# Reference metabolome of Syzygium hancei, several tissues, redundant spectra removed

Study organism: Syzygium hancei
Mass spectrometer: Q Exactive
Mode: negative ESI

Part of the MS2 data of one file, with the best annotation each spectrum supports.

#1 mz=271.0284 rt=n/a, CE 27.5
VERY STRONG: m/z 271.028 [C11H11O6S- precursor]
STRONG: m/z 79.957
MEDIUM: m/z 80.965 [HO3S-]	147.082 [C10H11O-]	191.072 [C11H11O3-]	211.025 [C9H7O6-]	227.038 [C10H11O4S-]
WEAK: m/z 93.035 [C6H5O-]	96.960 [HO4S-]	106.042	108.022	125.025	140.012	145.066 [C10H9O-]	168.006	169.014 [C7H5O5-]	192.043	243.029
Assignment: C11H11O6S-; most likely C11H12O6S as [M-H]-. No structure assigned.
Candidates for C11H12O6S [M-H]-, with the chance of each: 5-(4'-Hydroxyphenyl)-gamma-valerolactone 4'-sulfate, O=C1CCC(Cc2ccc(OS(=O)(=O)O)cc2)O1 (0.19); other (0.81)

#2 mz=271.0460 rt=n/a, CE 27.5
VERY STRONG: m/z 211.025 [C9H7O6-]	271.045 [C11H11O8- precursor]
STRONG: m/z 125.025 [C6H5O3-]	168.007 [C7H4O5-•]	169.014 [C7H5O5-]
MEDIUM: m/z 59.015 [C2H3O2-]	107.014	111.009 [C5H3O3-]	119.050 [C8H7O-]	123.009	124.017	136.988	139.004	140.012	151.004	212.028
WEAK: m/z 71.015	167.035
Assignment: Composition C11H11O8-; not identified further. Class: Benzene and substituted derivatives.

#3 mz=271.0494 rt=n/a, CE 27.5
VERY STRONG: m/z 96.960 [HO4S-]	271.049 [C8H15O8S- precursor]
STRONG: m/z 59.014 [C2H3O2-]	85.030 [C4H5O2-]	191.093 [C8H15O5-]
MEDIUM: m/z 69.035 [C4H5O-]	87.045 [C4H7O2-]	209.049 [C7H13O5S-]
WEAK: m/z 78.959	79.958	142.999	191.056	211.027
Assignment: C8H15O8S-; most likely C8H16O8S as [M-H]-. No structure assigned.
